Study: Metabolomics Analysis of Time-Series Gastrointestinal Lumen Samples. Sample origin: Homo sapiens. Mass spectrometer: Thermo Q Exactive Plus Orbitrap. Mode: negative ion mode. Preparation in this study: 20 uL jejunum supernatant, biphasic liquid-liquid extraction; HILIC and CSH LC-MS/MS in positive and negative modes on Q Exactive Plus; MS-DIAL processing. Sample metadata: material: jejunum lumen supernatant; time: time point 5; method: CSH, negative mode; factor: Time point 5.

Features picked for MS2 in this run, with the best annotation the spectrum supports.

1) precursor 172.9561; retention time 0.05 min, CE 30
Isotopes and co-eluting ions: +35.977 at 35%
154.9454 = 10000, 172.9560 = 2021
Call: Composition C7H3Cl2O-; not identified further. May be an in-source fragment.

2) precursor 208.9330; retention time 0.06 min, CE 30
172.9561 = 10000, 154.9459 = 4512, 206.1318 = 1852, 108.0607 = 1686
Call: C7H4Cl3O-; most likely C7H5Cl3O as [M-H]-. No structure assigned.

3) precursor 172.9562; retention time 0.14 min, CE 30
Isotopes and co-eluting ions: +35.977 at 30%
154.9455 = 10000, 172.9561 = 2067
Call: Composition C7H3Cl2O-; not identified further. May be an in-source fragment.

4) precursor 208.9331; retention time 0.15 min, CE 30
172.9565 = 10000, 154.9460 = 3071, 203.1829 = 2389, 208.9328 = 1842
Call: Composition C7H4Cl3O-; not identified further.

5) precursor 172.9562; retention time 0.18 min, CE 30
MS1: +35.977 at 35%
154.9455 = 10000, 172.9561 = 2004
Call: Composition C7H3Cl2O-; not identified further. May be an in-source fragment.

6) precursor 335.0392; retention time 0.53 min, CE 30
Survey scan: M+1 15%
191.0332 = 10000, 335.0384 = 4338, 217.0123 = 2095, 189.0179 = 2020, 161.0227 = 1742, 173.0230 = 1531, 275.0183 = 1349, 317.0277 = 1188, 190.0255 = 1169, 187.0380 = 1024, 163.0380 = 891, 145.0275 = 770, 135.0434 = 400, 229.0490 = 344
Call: Fragment formulas: 275.0183 C13H7O7-, 191.0332 C10H7O4-, 161.0227 C9H5O3-. Composition C15H11O9-; not identified further.

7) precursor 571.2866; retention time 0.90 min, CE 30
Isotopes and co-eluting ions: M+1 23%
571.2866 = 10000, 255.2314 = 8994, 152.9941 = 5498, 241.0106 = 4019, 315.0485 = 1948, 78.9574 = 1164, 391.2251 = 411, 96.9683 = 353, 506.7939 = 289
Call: Fragments: 391.2251 C19H36O6P-, 315.0485 C9H16O10P-, 255.2314 C16H31O2-, 241.0106 C6H10O8P-, 152.9941 C3H6O5P-. lysophosphatidylinositol; LPI 16:0; C25H49O12P; [M-H]-.

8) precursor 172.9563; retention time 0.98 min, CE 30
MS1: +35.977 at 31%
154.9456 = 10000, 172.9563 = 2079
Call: Composition C7H3Cl2O-; not identified further. May be an in-source fragment.

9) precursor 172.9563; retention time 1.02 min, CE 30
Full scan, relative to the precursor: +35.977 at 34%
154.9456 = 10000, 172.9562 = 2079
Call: Composition C7H3Cl2O-; not identified further. May be an in-source fragment.

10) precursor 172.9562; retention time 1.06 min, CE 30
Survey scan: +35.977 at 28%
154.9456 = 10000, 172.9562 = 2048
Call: Composition C7H3Cl2O-; not identified further. May be an in-source fragment.

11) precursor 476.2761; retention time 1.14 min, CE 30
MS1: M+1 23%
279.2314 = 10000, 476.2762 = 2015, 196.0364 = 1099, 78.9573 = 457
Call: Peaks explained: 279.2314 C18H31O2-, 196.0364 C5H11NO5P-. LPE 18:2, C23H44NO7P, [M-H]-; lysophosphatidylethanolamine by its class-specific fragments.

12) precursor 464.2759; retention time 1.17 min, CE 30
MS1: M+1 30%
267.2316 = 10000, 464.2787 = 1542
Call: Level 3: LPE 17:1 | C22H44NO7P | [M-H]-.
